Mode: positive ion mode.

Scan(spectrumId="S1", pepmass=279.2312, charge="1+", peak_mz=[67.0556, 79.0553, 81.0706, 91.0524, 93.0702, 95.0848, 105.0702, 107.0848, 109.0996, 119.0840, 121.1012, 131.0855, 133.1000, 135.1161, 145.0999, 147.1168, 159.1171, 161.1313], I=[32, 30, 96, 20, 52, 100, 14, 30, 49, 25, 50, 16, 25, 41, 17, 27, 13, 19], assignment=["", "", "", "", "C7H9+", "C7H11+", "C8H9+", "C8H11+", "", "", "C9H13+", "C10H11+", "C10H13+", "C10H15+", "C11H13+", "C11H15+", "", "C12H17+"])
Assignment: Ion formula C18H31O2+; adduct and structure open. Class: Fatty Acyls. Confidence 1.00. Eluted at 340 s.

Scan(spectrumId="S2", pepmass=609.3299, charge="1+", peak_mz=[86.0975, 120.0795, 180.1024, 185.1276, 201.1231, 215.1387, 343.1640, 344.1735, 358.1549, 359.1596, 360.1624, 466.2342, 467.2400, 468.2482, 482.2299, 485.2524, 591.3239, 592.3188], I=[16, 25, 21, 12, 16, 12, 14, 15, 14, 100, 24, 89, 55, 39, 12, 18, 31, 13], assignment=["", "C8H10N+", "", "C9H17N2O2+", "C9H17N2O3+", "C10H19N2O3+", "C19H23N2O4+", "C22H22N3O+", "", "C19H23N2O5+", "", "", "C28H35O6+", "C26H34N3O5+", "C31H32NO4+", "C28H37O7+", "", ""])
Assignment: Ion C33H45N4O7+, likely [M+H]+ of C33H44N4O7; structure open. Class: Tetrapyrroles and derivatives. Confidence 0.95. Eluted at 274 s.

Scan(spectrumId="S3", pepmass=258.2056, charge="1+", peak_mz=[70.0656, 81.0705, 93.0708, 95.0858, 98.0959, 107.0859, 119.0866, 120.0799, 121.1010, 133.0994, 147.1156, 194.1889, 212.1628, 222.1844, 223.1887, 240.1951, 241.1981, 258.2059], I=[2, 4, 2, 7, 2, 2, 2, 2, 3, 2, 2, 2, 1, 45, 4, 100, 13, 38], assignment=["C4H8N+", "C6H9+", "", "", "", "", "", "C8H10N+", "", "", "", "C13H24N+ loss of CH2O2 + H2O", "", "C14H24NO+ loss of 2 H2O", "", "C14H26NO2+ loss of H2O", "", "C14H28NO3+ precursor"])
Assignment: Level 3: related to the [M+H]+ ion of swainsonine, OC1CN2CCCC(O)C2C1O, with +C6H12 (+84.0939 Da). So [M+H]+ of C14H27NO3. The link is tentative. Eluted at 227 s.

Scan(spectrumId="S4", pepmass=457.3387, charge="1+", peak_mz=[70.0666, 86.0967, 110.0722, 120.0791, 132.1014, 147.1156, 159.0905, 183.1479, 185.1634, 186.1671, 187.1443, 199.1781, 211.1400, 213.1574, 215.1404, 227.1740, 229.1539, 245.1848], I=[15, 100, 13, 33, 11, 13, 14, 15, 56, 10, 15, 58, 13, 30, 12, 26, 21, 47], assignment=["", "C5H12N+", "", "", "C6H14NO2+", "C11H15+", "C10H11N2+", "C10H19N2O+", "C10H21N2O+", "", "C9H19N2O2+", "", "C6H19N4O4+", "", "C13H17N3+•", "C12H23N2O2+", "C11H21N2O3+", "C12H25N2O3+"])
Assignment: Ion C23H45N4O5+, likely [M+H]+ of C23H44N4O5; structure open. Confidence 0.94. Eluted at 265 s.

Scan(spectrumId="S5", pepmass=319.1646, charge="1+", peak_mz=[106.0632, 107.0492, 123.0431, 124.0766, 132.0797, 133.0636, 134.0596, 135.0650, 136.0742, 148.0750, 149.0815, 166.0856, 167.0893, 176.0686, 194.0807, 200.1062, 259.1439, 273.1608], I=[7, 7, 6, 7, 7, 13, 23, 9, 8, 100, 11, 46, 13, 24, 45, 6, 6, 6], assignment=["", "C7H7O+", "C7H7O2+", "", "C9H10N+", "C9H9O+", "C8H8NO+", "", "C8H10NO+", "C9H10NO+", "", "C9H12NO2+", "", "", "C10H12NO3+", "C13H14NO+", "C15H19N2O2+ loss of C2H4O2", ""])
Assignment: Ion C17H23N2O4+, likely [M+H]+ of C17H22N2O4; structure open. Confidence 0.86. Eluted at 270 s.

Scan(spectrumId="S6", pepmass=475.3411, charge="1+", peak_mz=[119.0837, 145.1008, 147.1163, 159.1169, 161.1317, 173.1320, 175.1472, 177.1630, 185.1304, 187.1474, 189.1632, 193.1585, 199.1479, 201.1635, 233.1532, 247.1699, 355.2638, 465.2531], I=[36, 45, 44, 50, 45, 62, 71, 37, 34, 100, 53, 29, 42, 76, 97, 31, 31, 41], assignment=["", "C11H13+", "C11H15+", "C12H15+", "C12H17+", "C13H17+", "C13H19+", "C13H21+", "", "C14H19+", "C14H21+", "C13H21O+", "C15H19+", "C15H21+", "C15H21O2+", "", "C24H35O2+", ""])
Assignment: Ion C29H47O5+, likely [M+H]+ of C29H46O5; structure open. Class: Prenol lipids. Confidence 0.92. Eluted at 345 s.

Scan(spectrumId="S7", pepmass=415.2910, charge="1+", peak_mz=[70.0661, 72.0823, 86.0967, 110.0684, 120.0808, 141.1010, 156.0750, 157.1333, 158.1356, 159.0900, 171.1123, 185.1265, 185.1634, 186.1305, 229.1546, 231.1696, 273.1208, 284.1956], I=[6, 15, 62, 8, 22, 5, 7, 100, 13, 7, 6, 54, 13, 7, 9, 24, 12, 5], assignment=["", "", "C5H12N+", "", "C8H10N+", "C7H13N2O+", "", "C8H17N2O+", "", "", "C8H15N2O2+", "", "C10H21N2O+", "", "C11H21N2O3+", "C11H23N2O3+", "", "C14H26N3O3+"])
Assignment: Ion C20H39N4O5+, likely [M+H]+ of C20H38N4O5; structure open. Confidence 0.97. Eluted at 245 s.

Scan(spectrumId="S8", pepmass=457.3313, charge="1+", peak_mz=[119.0847, 133.1001, 145.1004, 147.1164, 149.1320, 159.1163, 161.1318, 163.1483, 171.1161, 173.1331, 175.1473, 185.1315, 187.1476, 189.1618, 201.1636, 227.1797, 233.1524, 439.3204], I=[46, 54, 40, 56, 45, 67, 63, 50, 40, 59, 68, 42, 100, 62, 56, 55, 65, 58], assignment=["C9H11+", "C10H13+", "C11H13+", "C11H15+", "C11H17+", "C12H15+", "C12H17+", "C12H19+", "C13H15+", "", "C13H19+", "C14H17+", "C14H19+", "", "C15H21+", "C17H23+", "C15H21O2+", "C29H43O3+ loss of H2O"])
Assignment: Ion formula C29H45O4+; adduct and structure open. Confidence 1.00. Eluted at 347 s.

Scan(spectrumId="S9", pepmass=328.2222, charge="1+", peak_mz=[70.0662, 72.0816, 84.0810, 86.0970, 110.0707, 120.0799, 129.1022, 130.0636, 130.0841, 132.1008, 136.0751, 156.0820, 169.1325, 181.1342, 185.1639, 215.1382, 217.1517, 231.1704], I=[35, 27, 16, 100, 20, 29, 10, 7, 11, 7, 44, 9, 73, 7, 31, 30, 11, 15], assignment=["", "", "C5H10N+", "C5H12N+", "C5H8N3+", "C8H10N+", "C6H13N2O+", "C9H8N+", "", "C6H14NO2+", "C8H10NO+", "", "C9H17N2O+", "", "C10H21N2O+", "C10H19N2O3+", "", "C11H23N2O3+ loss of C5H7NO"])
Assignment: Ion C16H30N3O4+, likely [M+H]+ of C16H29N3O4; structure open. Confidence 0.96. Eluted at 221 s.
Structure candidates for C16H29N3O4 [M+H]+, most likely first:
- Pro-Val-Ile, CCC(C)C(NC(=O)C(NC(=O)C1CCCN1)C(C)C)C(=O)O (0.20)
- not listed (0.80)

Scan(spectrumId="S10", pepmass=243.1008, charge="1+", peak_mz=[79.0551, 91.0549, 95.0512, 103.0534, 105.0441, 105.0687, 107.0211, 107.0493, 115.0522, 123.0434, 124.0444, 133.0641, 134.0679, 143.0629, 149.0598], I=[5, 4, 6, 8, 7, 49, 4, 43, 8, 65, 4, 100, 5, 4, 5], assignment=["", "", "", "C8H7+", "", "C8H9+", "", "C7H7O+ hydroxybenzyl", "", "C7H7O2+", "", "C9H9O+", "", "", "C9H9O2+ loss of C6H6O"])
Assignment: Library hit: Equol; C15H14O3; [M+H]+; Oc1ccc(C2COc3cc(O)ccc3C2)cc1. Eluted at 302 s.

Scan(spectrumId="S11", pepmass=226.1431, charge="1+", peak_mz=[67.0563, 81.0699, 91.0556, 93.0714, 95.0492, 95.0863, 105.0693, 107.0846, 109.0658, 109.1007, 110.1035, 123.1163, 130.0651, 133.1010, 166.9599, 174.9803, 175.0377, 184.9666], I=[12, 17, 4, 4, 5, 7, 22, 6, 6, 100, 4, 16, 4, 5, 3, 4, 3, 4], assignment=["", "C6H9+", "", "", "C6H7O+", "", "C8H9+", "C8H11+", "", "C8H13+", "", "C9H15+", "C9H8N+ loss of C3H12O3", "C10H13+ loss of C2H7NO3", "", "", "", ""])
Assignment: Ion formula C12H20NO3+; adduct and structure open. Confidence 0.99. Eluted at 242 s.

Scan(spectrumId="S12", pepmass=314.2688, charge="1+", peak_mz=[81.0684, 95.0854, 105.0712, 109.0994, 114.1265, 119.0854, 121.1001, 128.1433, 129.1465, 133.0997, 145.1013, 147.0786, 168.1381, 169.1392, 182.1522, 186.1495, 194.0245, 200.1571], I=[5, 4, 3, 7, 9, 5, 5, 100, 7, 5, 4, 3, 40, 3, 9, 13, 24, 4], assignment=["", "C7H11+", "", "", "C7H16N+", "C9H11+", "C9H13+", "C8H18N+", "", "C10H13+", "C11H13+", "", "C10H18NO+", "", "C11H20NO+", "", "", ""])
Assignment: Ion formula C18H36NO3+; adduct and structure open. Confidence 0.99. Eluted at 321 s.

Scan(spectrumId="S13", pepmass=274.2738, charge="1+", peak_mz=[70.0664, 88.0753, 105.0700, 106.0865, 119.0812, 121.1016, 149.0952, 159.1181, 209.1541, 231.1220, 256.2618, 274.2740], I=[5, 10, 8, 12, 6, 5, 5, 5, 6, 5, 19, 100], assignment=["", "C4H10NO+", "", "C4H12NO2+", "", "C9H13+", "", "", "", "", "C16H34NO+ loss of H2O", "C16H36NO2+ precursor"])
Assignment: Ion C16H36NO2+, likely [M+H]+ of C16H35NO2; structure open. Confidence 0.95. Eluted at 352 s.
Structure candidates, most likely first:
- Lauryldiethanolamine, CCCCCCCCCCCCN(CCO)CCO as [M+H]+ (0.48)
- Palmitic acid, CCCCCCCCCCCCCCCC(=O)O as [M+NH4]+ (0.10)
- not listed (0.42)

Scan(spectrumId="S14", pepmass=473.3257, charge="1+", peak_mz=[119.0853, 121.1011, 135.1153, 145.1000, 147.1162, 149.0944, 149.1323, 159.1178, 173.1315, 175.1467, 177.1631, 185.1312, 187.1470, 189.1633, 191.1424, 233.1539, 409.3105, 455.3163], I=[41, 47, 44, 42, 32, 35, 51, 59, 40, 34, 100, 41, 51, 42, 36, 35, 33, 40], assignment=["C9H11+", "C9H13+", "C10H15+", "C11H13+", "C11H15+", "", "C11H17+", "", "C13H17+", "C13H19+", "C13H21+", "C14H17+", "C14H19+", "C14H21+", "C13H19O+", "C15H21O2+", "C28H41O2+ loss of CH2O2 + H2O", "C29H43O4+ loss of H2O"])
Assignment: Ion C29H45O5+, likely [M+H]+ of C29H44O5; structure open. Confidence 0.90. Eluted at 363 s.

Scan(spectrumId="S15", pepmass=635.3401, charge="1+", peak_mz=[86.0972, 120.0807, 133.0604, 136.0753, 169.1326, 193.0954, 197.1275, 199.1792, 217.1529, 227.1746, 243.1338, 249.1232, 280.1300, 296.1966, 318.1445, 356.2172, 413.2753, 417.2116], I=[30, 22, 21, 29, 78, 23, 100, 41, 21, 42, 23, 19, 28, 42, 45, 19, 49, 21], assignment=["", "C8H10N+", "C4H9N2O3+", "C8H10NO+", "C9H17N2O+", "C10H13N2O2+", "C10H17N2O2+", "C11H23N2O+", "C10H21N2O3+", "C12H23N2O2+", "", "C13H17N2O3+", "", "C15H26N3O3+", "C16H20N3O4+", "C17H30N3O5+", "", ""])
Assignment: Ion C30H47N6O9+, likely [M+H]+ of C30H46N6O9; structure open. Confidence 0.92. Eluted at 246 s.

Scan(spectrumId="S16", pepmass=330.2379, charge="1+", peak_mz=[70.0658, 72.0820, 84.0812, 86.0969, 110.0712, 120.0795, 123.0453, 128.1042, 129.1010, 132.1016, 136.0775, 149.0608, 171.1485, 172.1526, 173.1272, 185.1639, 199.1444, 231.1706], I=[10, 99, 12, 81, 12, 19, 7, 10, 13, 16, 12, 7, 100, 9, 62, 24, 12, 22], assignment=["C4H8N+", "", "C5H10N+", "C5H12N+", "C5H8N3+", "C8H10N+", "", "", "C6H13N2O+", "C6H14NO2+", "", "", "C9H19N2O+", "", "C8H17N2O2+", "C10H21N2O+", "C10H19N2O2+", "C11H23N2O3+ loss of C5H9NO"])
Assignment: Ion C16H32N3O4+, likely [M+H]+ of C16H31N3O4; structure open. Confidence 0.98. Eluted at 225 s.
Structure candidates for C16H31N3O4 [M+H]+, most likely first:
- Val-Val-Ile, CCC(C)C(NC(=O)C(NC(=O)C(N)C(C)C)C(C)C)C(=O)O (0.30)
- Val-Val-Leu, CC(C)CC(NC(=O)C(NC(=O)C(N)C(C)C)C(C)C)C(=O)O (0.09)
- not listed (0.61)

Scan(spectrumId="S17", pepmass=371.2577, charge="1+", peak_mz=[119.0843, 133.1019, 145.1005, 147.1173, 159.1173, 161.1309, 185.1320, 197.1312, 199.1492, 211.1481, 237.1620, 245.1520, 252.1855, 259.1688, 335.2378, 353.2466, 354.2527, 371.2564], I=[13, 24, 26, 17, 33, 15, 16, 18, 16, 19, 16, 16, 20, 22, 23, 66, 15, 100], assignment=["C9H11+", "", "C11H13+", "", "", "C12H17+", "C14H17+", "C15H17+", "", "C16H19+", "C18H21+", "C16H21O2+", "C19H24+•", "C17H23O2+", "", "C24H33O2+ loss of H2O", "", "C24H35O3+ precursor"])
Assignment: Ion formula C24H35O3+; adduct and structure open. Confidence 1.00. Eluted at 306 s.

Scan(spectrumId="S18", pepmass=471.3101, charge="1+", peak_mz=[121.1003, 133.1001, 145.1001, 147.1168, 159.1175, 161.1320, 163.1475, 173.1317, 175.1482, 185.1310, 187.1482, 189.1629, 219.1371, 355.2637, 429.2620, 430.2639, 447.2400, 465.2516], I=[25, 23, 23, 27, 29, 23, 30, 30, 29, 20, 42, 20, 23, 27, 100, 27, 22, 20], assignment=["C9H13+", "C10H13+", "C11H13+", "C11H15+", "", "C12H17+", "C12H19+", "C13H17+", "C13H19+", "C14H17+", "C14H19+", "C14H21+", "C14H19O2+", "C24H35O2+", "C26H37O5+ loss of C3H6", "", "", ""])
Assignment: Ion formula C29H43O5+; adduct and structure open. Confidence 0.94. Eluted at 329 s.

Scan(spectrumId="S19", pepmass=450.2972, charge="1+", peak_mz=[95.0596, 95.0855, 110.0710, 112.0861, 130.0880, 136.0617, 147.1160, 156.0763, 157.0827, 161.1320, 171.1160, 369.0673, 404.2905, 405.2902, 406.3055, 432.2894, 448.2797, 450.2964], I=[4, 3, 36, 4, 2, 7, 3, 35, 2, 3, 2, 4, 31, 9, 6, 4, 4, 100], assignment=["C5H7N2+", "C7H11+", "C5H8N3+", "C5H10N3+", "", "C7H8N2O+•", "C11H15+", "C6H10N3O2+", "", "C12H17+", "C13H15+", "", "C23H38N3O3+ loss of CH2O2", "", "C23H40N3O3+ loss of CO2", "", "", "C24H40N3O5+ precursor"])
Assignment: Ion C24H40N3O5+, likely [M+H]+ of C24H39N3O5; structure open. Class: Carboxylic acids and derivatives. Confidence 0.78. Eluted at 288 s.

Scan(spectrumId="S20", pepmass=455.3159, charge="1+", peak_mz=[107.0848, 119.0851, 133.0993, 145.1005, 147.1157, 157.1016, 158.0932, 159.1162, 161.1319, 163.1477, 173.1318, 175.1187, 175.1479, 185.1319, 187.1467, 201.1623, 203.1407, 337.2332], I=[27, 31, 29, 38, 29, 26, 30, 100, 32, 32, 39, 33, 49, 34, 44, 29, 28, 34], assignment=["C8H11+", "C9H11+", "", "C11H13+", "C11H15+", "", "", "C12H15+", "C12H17+", "C12H19+", "C13H17+", "", "C13H19+", "C14H17+", "C14H19+", "C15H21+", "", ""])
Assignment: Ion formula C29H43O4+; adduct and structure open. Confidence 0.99. Eluted at 343 s.

Scan(spectrumId="S21", pepmass=473.3257, charge="1+", peak_mz=[119.0835, 133.1002, 135.1170, 145.1005, 159.1162, 161.1324, 163.1469, 173.1308, 175.1465, 177.1628, 187.1483, 189.1636, 199.1459, 201.1636, 217.1584, 397.2727, 437.3028, 455.3166], I=[31, 42, 30, 45, 100, 56, 37, 77, 33, 37, 40, 40, 39, 30, 33, 70, 31, 66], assignment=["", "C10H13+", "C10H15+", "C11H13+", "C12H15+", "C12H17+", "C12H19+", "C13H17+", "C13H19+", "C13H21+", "C14H19+", "C14H21+", "", "C15H21+", "C15H21O+", "C26H37O3+ loss of C3H8O2", "C29H41O3+ loss of 2 H2O", ""])
Assignment: Ion formula C29H45O5+; adduct and structure open. Confidence 1.00. Eluted at 337 s.

Scan(spectrumId="S22", pepmass=330.2638, charge="1+", peak_mz=[81.0699, 93.0702, 95.0854, 97.1011, 107.0848, 109.1011, 119.0854, 121.1002, 125.0950, 135.1159, 137.0952, 158.1176, 276.2330, 294.2427, 295.2451, 312.2534, 313.2578, 330.2636], I=[7, 8, 11, 6, 9, 8, 6, 11, 7, 7, 5, 5, 12, 73, 10, 100, 14, 69], assignment=["C6H9+", "C7H9+", "C7H11+", "C7H13+", "C8H11+", "C8H13+", "C9H11+", "C9H13+", "C8H13O+", "C10H15+", "C9H13O+", "C8H16NO2+", "", "C18H32NO2+ loss of 2 H2O", "", "C18H34NO3+ loss of H2O", "", "C18H36NO4+ precursor"])
Assignment: Ion C18H36NO4+, likely [M+H]+ of C18H35NO4; structure open. Confidence 0.79. Eluted at 268 s.

Scan(spectrumId="S23", pepmass=439.2661, charge="1+", peak_mz=[70.0662, 86.0960, 110.0708, 120.0799, 129.1021, 136.0750, 143.1166, 167.0917, 171.1111, 195.0865, 196.0911, 215.1374, 245.1849, 262.1660, 280.1740, 290.1595, 308.1711, 439.2667], I=[9, 16, 100, 23, 11, 23, 14, 29, 6, 89, 10, 10, 16, 7, 6, 19, 21, 15], assignment=["", "C5H12N+", "C5H8N3+", "C8H10N+", "C6H13N2O+", "C8H10NO+", "C7H15N2O+", "", "", "C8H11N4O2+", "", "C10H19N2O3+", "C12H25N2O3+", "C13H20N5O+", "C13H22N5O2+", "C14H20N5O2+", "C14H22N5O3+", "C20H35N6O5+ precursor"])
Assignment: Ion C20H35N6O5+, likely [M+H]+ of C20H34N6O5; structure open. Confidence 0.97. Eluted at 216 s.

Scan(spectrumId="S24", pepmass=455.3158, charge="1+", peak_mz=[95.0861, 119.0855, 121.1006, 133.1005, 140.0665, 145.1016, 147.1166, 159.1168, 161.1312, 163.1468, 171.1150, 173.1313, 175.1478, 185.1315, 187.1470, 189.1622, 201.1637, 437.3032], I=[48, 47, 53, 64, 46, 54, 79, 76, 92, 57, 49, 75, 57, 55, 100, 69, 55, 58], assignment=["C7H11+", "C9H11+", "C9H13+", "C10H13+", "", "C11H13+", "C11H15+", "C12H15+", "C12H17+", "C12H19+", "", "C13H17+", "C13H19+", "C14H17+", "C14H19+", "C14H21+", "C15H21+", ""])
Assignment: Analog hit: Machaerogenin | CC1(CO)CC2C3=CCC4C5(C)CCC(O)C(C)(C)C5CCC4(C)C3(C)CCC23CC1OC3=O | [M+H]+ | delta -16.0313 | -CH4. So [M+H]+ of C29H42O4. Treat the relationship as a lead only. Eluted at 369 s.

Scan(spectrumId="S25", pepmass=532.3148, charge="1+", peak_mz=[86.0976, 104.0518, 110.0704, 120.0802, 132.1012, 156.0749, 157.1310, 159.0889, 171.1481, 172.1500, 175.0895, 199.1435, 200.1448, 203.0845, 203.1386, 330.1837, 334.1818, 450.2929], I=[46, 28, 15, 34, 15, 14, 11, 13, 98, 12, 48, 100, 13, 39, 46, 21, 25, 14], assignment=["", "C4H10NS+", "C5H8N3+", "C8H10N+", "C6H14NO2+", "", "", "", "C9H19N2O+", "", "C7H15N2OS+", "C10H19N2O2+", "", "", "C9H19N2O3+", "C15H28N3O3S+", "", "C24H40N3O5+ loss of H6N2OS"])
Assignment: Ion C24H46N5O6S+, likely [M+H]+ of C24H45N5O6S; structure open. Class: Carboxylic acids and derivatives. Confidence 0.95. Eluted at 273 s.

Scan(spectrumId="S26", pepmass=194.0797, charge="1+", peak_mz=[91.0545, 104.0490, 105.0464, 118.0645, 128.0488, 129.0512, 132.0438, 133.0471, 146.0592, 147.0622], I=[9, 3, 1, 7, 59, 9, 20, 2, 100, 12], assignment=["C7H7+", "", "", "C8H8N+ loss of C2H4O3", "C9H6N+ loss of CH6O3", "", "C8H6NO+ loss of C2H6O2", "", "C9H8NO+ loss of CH4O2", ""])
Assignment: Ion formula C10H12NO3+; adduct and structure open. Confidence 0.99. Eluted at 222 s.

Scan(spectrumId="S27", pepmass=333.2631, charge="1+", peak_mz=[79.0542, 81.0704, 93.0696, 95.0855, 107.0852, 109.1012, 119.0852, 121.1006, 123.1168, 131.0850, 133.1004, 135.1163, 145.1005, 147.1162, 149.1321, 161.1313, 261.2205, 279.2310], I=[17, 68, 35, 100, 51, 69, 17, 46, 32, 19, 24, 57, 17, 25, 27, 24, 55, 76], assignment=["C6H7+", "C6H9+", "C7H9+", "C7H11+", "C8H11+", "C8H13+", "C9H11+", "C9H13+", "C9H15+", "C10H11+", "C10H13+", "C10H15+", "C11H13+", "C11H15+", "C11H17+", "C12H17+", "C18H29O+ loss of H8O4", "C18H31O2+ loss of 3 H2O"])
Assignment: Ion C18H37O5+, likely [M+H]+ of C18H36O5; structure open. Class: Fatty Acyls. Confidence 0.98. Eluted at 314 s.

Scan(spectrumId="S28", pepmass=629.4995, charge="1+", peak_mz=[81.0705, 95.0855, 109.1010, 121.1007, 123.1167, 135.1159, 137.1326, 147.1159, 161.1320, 243.2101, 261.2204, 262.2231, 279.2314, 280.2348, 297.2416, 298.2453, 611.4885, 612.4913], I=[4, 11, 10, 5, 9, 7, 6, 5, 6, 7, 24, 6, 100, 22, 27, 5, 17, 8], assignment=["C6H9+", "C7H11+", "C8H13+", "C9H13+", "C9H15+", "C10H15+", "C10H17+", "C11H15+", "C12H17+", "C18H27+", "C18H29O+", "", "C18H31O2+", "", "C18H33O3+", "", "C36H67O7+ loss of H2O", ""])
Assignment: Ion formula C36H69O8+; adduct and structure open. Confidence 0.93. Eluted at 368 s.

Scan(spectrumId="S29", pepmass=464.2516, charge="1+", peak_mz=[72.0815, 84.0815, 86.0965, 120.0801, 130.0642, 136.0749, 173.1265, 175.0857, 185.1640, 201.1218, 207.1115, 215.1376, 217.0908, 234.1238, 235.1080, 239.0864, 249.1235, 262.1166], I=[15, 12, 39, 93, 18, 100, 12, 13, 24, 24, 79, 22, 13, 38, 45, 11, 12, 11], assignment=["C4H10N+", "", "C5H12N+", "C8H10N+", "C9H8N+", "C8H10NO+", "", "C10H11N2O+", "C10H21N2O+", "C9H17N2O3+", "C11H15N2O2+", "C10H19N2O3+", "", "", "C12H15N2O3+", "", "C13H17N2O3+", "C13H16N3O3+"])
Assignment: Ion C22H34N5O6+, likely [M+H]+ of C22H33N5O6; structure open. Confidence 0.92. Eluted at 236 s.
Structure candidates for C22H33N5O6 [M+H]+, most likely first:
- CC(C)CC(NC(=O)C(Cc1ccccc1)NC(=O)C(N)CC(N)=O)C(=O)NC(C)C(=O)O (in silico) (0.11)
- CCC(C)C(NC(=O)C(Cc1ccccc1)NC(=O)C(N)CC(N)=O)C(=O)NC(C)C(=O)O (in silico) (0.04)
- not listed (0.85)

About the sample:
Organism or sample type: Mus musculus
Mass spectrometer: maXis
Study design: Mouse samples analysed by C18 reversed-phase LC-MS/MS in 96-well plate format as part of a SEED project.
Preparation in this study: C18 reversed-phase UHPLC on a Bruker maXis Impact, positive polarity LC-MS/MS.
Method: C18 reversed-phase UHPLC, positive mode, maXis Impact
Study: SEED - select analysis files
